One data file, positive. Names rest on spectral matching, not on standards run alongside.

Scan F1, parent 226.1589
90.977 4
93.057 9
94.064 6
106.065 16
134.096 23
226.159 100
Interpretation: The ion is C16H20N+. Confidence 1.00. RT = 16.8 min.
Peaks: 93.057 C6H7N+•; 94.064 C6H8N+ loss of C10H12; 106.065 C7H8N+ loss of C9H12; 134.096 C9H12N+ loss of C7H8; 226.159 precursor

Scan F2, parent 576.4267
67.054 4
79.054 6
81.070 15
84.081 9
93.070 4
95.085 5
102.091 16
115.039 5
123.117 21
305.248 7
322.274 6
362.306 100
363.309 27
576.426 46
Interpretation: The ion is best explained as C34H58NO6+. RT = 16.8 min.
Peaks: 79.054 C6H7+; 81.070 C6H9+; 93.070 C7H9+; 95.085 C7H11+; 115.039 C5H7O3+; 123.117 C9H15+; 305.248 C20H33O2+; 322.274 C20H36NO2+; 362.306 C23H40NO2+; 576.426 precursor

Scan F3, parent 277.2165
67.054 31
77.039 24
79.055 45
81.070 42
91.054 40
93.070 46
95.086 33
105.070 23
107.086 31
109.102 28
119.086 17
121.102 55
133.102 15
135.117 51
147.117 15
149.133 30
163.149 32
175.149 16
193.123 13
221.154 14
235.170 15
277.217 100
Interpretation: The ion is C18H29O2+. Confidence 1.00. RT = 17.1 min.
Peaks: 67.054 C5H7+; 77.039 C6H5+; 79.055 C6H7+ loss of C12H22O2; 81.070 C6H9+ loss of C12H20O2; 91.054 C7H7+ loss of C11H22O2; 93.070 C7H9+ loss of C11H20O2; 95.086 C7H11+ loss of C11H18O2; 105.070 C8H9+ loss of C10H20O2; 107.086 C8H11+ loss of C10H18O2; 109.102 C8H13+ loss of C10H16O2; 119.086 C9H11+ loss of C9H18O2; 121.102 C9H13+ loss of C9H16O2; 133.102 C10H13+ loss of C8H16O2; 135.117 C10H15+ loss of C8H14O2; 147.117 C11H15+ loss of C7H14O2; 149.133 C11H17+ loss of C7H12O2; 163.149 C12H19+ loss of C6H10O2; 175.149 C13H19+ loss of C5H10O2; 193.123 C12H17O2+ loss of C6H12; 221.154 C14H21O2+ loss of C4H8; 235.170 C15H23O2+ loss of C3H6; 277.217 precursor

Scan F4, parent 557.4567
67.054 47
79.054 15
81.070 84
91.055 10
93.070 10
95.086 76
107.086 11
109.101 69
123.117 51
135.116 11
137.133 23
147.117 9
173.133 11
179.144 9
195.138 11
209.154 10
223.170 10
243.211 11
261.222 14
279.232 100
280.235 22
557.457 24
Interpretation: The ion is C36H61O4+. Class: Fatty Acyls. Confidence 1.00. RT = 17.9 min.
Peaks: 67.054 C5H7+; 79.054 C6H7+; 81.070 C6H9+; 91.055 C7H7+; 93.070 C7H9+; 95.086 C7H11+; 107.086 C8H11+; 109.101 C8H13+; 123.117 C9H15+; 135.116 C10H15+; 137.133 C10H17+; 147.117 C11H15+; 173.133 C13H17+; 179.144 C12H19O+; 195.138 C12H19O2+; 209.154 C13H21O2+; 223.170 C14H23O2+; 243.211 C18H27+; 261.222 C18H29O+; 279.232 C18H31O2+; 557.457 precursor

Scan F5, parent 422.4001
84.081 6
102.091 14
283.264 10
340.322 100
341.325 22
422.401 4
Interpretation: The ion is C27H52NO2+. Confidence 0.96. RT = 18.2 min.
Peaks: 84.081 C5H10N+; 102.091 C5H12NO+; 283.264 C18H35O2+ loss of C9H17N; 340.322 C21H42NO2+ loss of C6H10; 422.401 precursor

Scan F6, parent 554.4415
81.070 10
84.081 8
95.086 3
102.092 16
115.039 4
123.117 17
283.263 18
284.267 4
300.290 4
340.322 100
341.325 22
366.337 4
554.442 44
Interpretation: The ion is C32H60NO6+. Confidence 0.96. RT = 18.2 min.
Peaks: 81.070 C6H9+; 84.081 C5H10N+; 102.092 C5H12NO+; 123.117 C9H15+; 283.263 C18H35O2+; 340.322 C21H42NO2+; 366.337 C23H44NO2+ loss of C9H16O4; 554.442 precursor

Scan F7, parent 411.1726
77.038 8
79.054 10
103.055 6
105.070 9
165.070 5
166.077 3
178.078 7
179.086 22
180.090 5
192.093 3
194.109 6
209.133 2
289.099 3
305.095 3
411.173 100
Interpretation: Ion C24H28O4P+, likely [M+H]+ of C24H27O4P; structure open. Class: Organic phosphoric acids and derivatives. Confidence 0.96. RT = 18.9 min.
Structure candidates for C24H27O4P [M+H]+, most likely first: tris(3,5-dimethylphenyl) phosphate, Cc1cc(C)cc(OP(=O)(Oc2cc(C)cc(C)c2)Oc2cc(C)cc(C)c2)c1: 27%; tris(2,4-dimethylphenyl) phosphate, Cc1ccc(OP(=O)(Oc2ccc(C)cc2C)Oc2ccc(C)cc2C)c(C)c1: 19%; tris(3,4-dimethylphenyl) phosphate, Cc1ccc(OP(=O)(Oc2ccc(C)c(C)c2)Oc2ccc(C)c(C)c2)cc1C: 9%; tris(2,6-dimethylphenyl) phosphate, Cc1cccc(C)c1OP(=O)(Oc1c(C)cccc1C)Oc1c(C)cccc1C: 8%; tris(2,5-dimethylphenyl) phosphate, Cc1ccc(C)c(OP(=O)(Oc2cc(C)ccc2C)Oc2cc(C)ccc2C)c1: 6%; none of these: 31%
Peaks: 77.038 C6H5+; 79.054 C6H7+; 103.055 C8H7+; 105.070 C8H9+; 165.070 C13H9+; 166.077 C13H10+•; 178.078 C14H10+•; 179.086 C14H11+; 192.093 C15H12+•; 194.109 C15H14+•; 209.133 C16H17+; 289.099 C16H18O3P+ loss of C8H10O; 305.095 C16H18O4P+ loss of C8H10; 411.173 precursor

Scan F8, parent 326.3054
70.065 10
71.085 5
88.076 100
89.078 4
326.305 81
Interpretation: Ion C20H40NO2+, likely [M+H]+ of C20H39NO2; structure open. Confidence 0.95. RT = 19.9 min.
Peaks: 70.065 C4H8N+; 71.085 C5H11+; 88.076 C4H10NO+; 326.305 precursor

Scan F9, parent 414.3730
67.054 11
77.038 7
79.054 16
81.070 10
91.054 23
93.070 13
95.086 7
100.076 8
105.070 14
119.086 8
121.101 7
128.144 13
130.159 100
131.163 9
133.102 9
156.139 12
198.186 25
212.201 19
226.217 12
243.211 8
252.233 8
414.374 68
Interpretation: Ion C28H48NO+, likely [M+H]+ of C28H47NO; structure open. Confidence 0.79. RT = 21.1 min.
Structure candidates for C28H47NO [M+H]+, most likely first: CCC=CCC=CCC=CCC=CCC=CCCCC(=O)N(CCCC)CCCC (in silico): 14%; CCC=CCC=CCC=CCC=CCC=CCCCC(=O)NCCCCCCCC (in silico): 6%; none of these: 80%
Peaks: 67.054 C5H7+; 77.038 C6H5+; 79.054 C6H7+; 81.070 C6H9+; 91.054 C7H7+; 93.070 C7H9+; 95.086 C7H11+; 100.076 C5H10NO+; 105.070 C8H9+; 119.086 C9H11+; 121.101 C9H13+; 128.144 C8H18N+; 130.159 C8H20N+; 133.102 C10H13+; 156.139 C9H18NO+; 198.186 C12H24NO+; 212.201 C13H26NO+; 226.217 C14H28NO+ loss of C14H20; 243.211 C18H27+ loss of C10H21NO; 252.233 C16H30NO+ loss of C12H18; 414.374 precursor

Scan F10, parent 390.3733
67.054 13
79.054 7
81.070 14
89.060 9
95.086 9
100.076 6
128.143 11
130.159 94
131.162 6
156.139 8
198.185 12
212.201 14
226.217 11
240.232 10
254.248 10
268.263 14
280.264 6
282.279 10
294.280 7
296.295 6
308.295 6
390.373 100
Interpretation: Ion C26H48NO+, likely [M+H]+ of C26H47NO; structure open. Confidence 0.98. RT = 21.4 min.
Structure candidates for C26H47NO [M+H]+, most likely first: N-octyloctadeca-9,12,15-trienamide, CCC=CCC=CCC=CCCCCCCCC(=O)NCCCCCCCC: 44%; CCC=CCC=CCC=CCCCCCCCC(=O)N(CCCC)CCCC (in silico): 3%; none of these: 53%
Peaks: 67.054 C5H7+; 79.054 C6H7+; 81.070 C6H9+; 95.086 C7H11+; 100.076 C5H10NO+; 128.143 C8H18N+; 130.159 C8H20N+; 156.139 C9H18NO+; 198.185 C12H24NO+ loss of C14H24; 212.201 C13H26NO+ loss of C13H22; 226.217 C14H28NO+ loss of C12H20; 240.232 C15H30NO+ loss of C11H18; 254.248 C16H32NO+ loss of C10H16; 268.263 C17H34NO+ loss of C9H14; 280.264 C18H34NO+ loss of C8H14; 282.279 C18H36NO+ loss of C8H12; 294.280 C19H36NO+ loss of C7H12; 296.295 C19H38NO+ loss of C7H10; 308.295 C20H38NO+ loss of C6H10; 390.373 precursor

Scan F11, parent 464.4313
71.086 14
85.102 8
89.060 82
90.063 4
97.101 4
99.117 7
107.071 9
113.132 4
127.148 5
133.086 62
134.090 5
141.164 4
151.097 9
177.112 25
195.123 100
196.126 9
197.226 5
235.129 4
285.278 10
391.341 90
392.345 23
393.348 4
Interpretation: Ion C26H58NO5+, likely [M+NH4]+ of C26H54O5; structure open. Class: Organooxygen compounds. Confidence 0.98. RT = 21.4 min.
Structure candidates for C26H54O5 [M+NH4]+, most likely first: 2-[2-[2-(2-octadecoxyethoxy)ethoxy]ethoxy]ethanol, CCCCCCCCCCCCCCCCCCOCCOCCOCCOCCO: 9%; CCCCCCCCCCCCCCOCCOCCOCCOCCOC(C)(C)C (in silico): 3%; none of these: 88%
Peaks: 71.086 C5H11+; 85.102 C6H13+; 97.101 C7H13+; 99.117 C7H15+; 107.071 C4H11O3+; 113.132 C8H17+; 127.148 C9H19+; 151.097 C6H15O4+; 195.123 C8H19O5+; 197.226 C14H29+; 391.341 C22H47O5+ loss of C4H11N

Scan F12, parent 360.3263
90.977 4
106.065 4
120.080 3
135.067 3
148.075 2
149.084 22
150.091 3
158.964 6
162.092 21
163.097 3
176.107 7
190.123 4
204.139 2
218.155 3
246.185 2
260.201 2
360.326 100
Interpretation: Best ion formula, uncertain: C24H42NO+. Confidence 0.66. RT = 21.7 min.
Peaks: 106.065 C7H8N+; 120.080 C8H10N+; 135.067 C8H9NO+•; 148.075 C9H10NO+; 149.084 C9H11NO+•; 150.091 C9H12NO+; 162.092 C10H12NO+ loss of C14H30; 176.107 C11H14NO+ loss of C13H28; 190.123 C12H16NO+ loss of C12H26; 204.139 C13H18NO+ loss of C11H24; 218.155 C14H20NO+ loss of C10H22; 246.185 C16H24NO+ loss of C8H18; 260.201 C17H26NO+ loss of C7H16; 360.326 precursor

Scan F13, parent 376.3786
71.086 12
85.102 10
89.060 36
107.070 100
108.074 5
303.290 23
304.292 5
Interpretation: Ion C22H50NO3+, likely [M+NH4]+ of C22H46O3; structure open. Confidence 0.90. RT = 21.7 min.
Structure candidates for C22H46O3 [M+NH4]+, most likely first: 2-(2-octadecoxyethoxy)ethanol, CCCCCCCCCCCCCCCCCCOCCOCCO: 42%; 2-[2-(16-methylheptadecoxy)ethoxy]ethanol, CC(C)CCCCCCCCCCCCCCCOCCOCCO: 16%; none of these: 42%
Peaks: 71.086 C5H11+; 85.102 C6H13+; 107.070 C4H11O3+; 303.290 C18H39O3+ loss of C4H11N

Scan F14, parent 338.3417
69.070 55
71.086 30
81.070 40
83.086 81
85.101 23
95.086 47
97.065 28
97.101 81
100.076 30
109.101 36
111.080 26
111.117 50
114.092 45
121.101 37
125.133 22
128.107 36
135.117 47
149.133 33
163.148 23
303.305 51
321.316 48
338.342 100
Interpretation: C22H43NO, seen as [M+H]+: FA 22:1 amide. The chain is known only by its carbons and double bonds. RT = 21.8 min.
Peaks: 69.070 C5H9+; 71.086 C5H11+; 81.070 C6H9+; 83.086 C6H11+; 85.101 C6H13+; 95.086 C7H11+; 97.065 C6H9O+; 97.101 C7H13+; 100.076 C5H10NO+; 109.101 C8H13+; 111.080 C7H11O+; 111.117 C8H15+; 114.092 C6H12NO+; 121.101 C9H13+; 125.133 C9H17+; 128.107 C7H14NO+; 135.117 C10H15+; 149.133 C11H17+ loss of C11H27NO; 163.148 C12H19+ loss of C10H25NO; 303.305 C22H39+ loss of H2O + NH3; 321.316 C22H41O+ loss of NH3; 338.342 precursor

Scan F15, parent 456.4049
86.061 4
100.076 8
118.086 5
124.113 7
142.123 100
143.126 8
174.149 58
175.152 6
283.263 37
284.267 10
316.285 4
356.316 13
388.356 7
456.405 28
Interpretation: Best ion formula, uncertain: C27H54NO4+. Confidence 0.62. RT = 21.9 min.
Peaks: 86.061 C4H8NO+; 100.076 C5H10NO+; 118.086 C5H12NO2+; 124.113 C8H14N+; 142.123 C8H16NO+; 174.149 C9H20NO2+; 283.263 C18H35O2+ loss of C9H19NO2; 316.285 C18H38NO3+ loss of C9H16O; 356.316 C21H42NO3+ loss of C6H12O; 456.405 precursor

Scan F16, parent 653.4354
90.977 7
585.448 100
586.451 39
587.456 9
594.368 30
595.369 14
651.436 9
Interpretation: Unknown. RT = 23.2 min

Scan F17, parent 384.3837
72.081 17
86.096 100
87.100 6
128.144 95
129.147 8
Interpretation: The ion is C24H50NO2+. Confidence 0.99. RT = 23.5 min.
Peaks: 72.081 C4H10N+; 86.096 C5H12N+; 128.144 C8H18N+

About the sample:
Organism: Pseudo-nitzschia multistriata
MS platform: Bruker Daltonics maXis series
Material: cell pellet endo-metabolites
Medium: artificial sea water
Title: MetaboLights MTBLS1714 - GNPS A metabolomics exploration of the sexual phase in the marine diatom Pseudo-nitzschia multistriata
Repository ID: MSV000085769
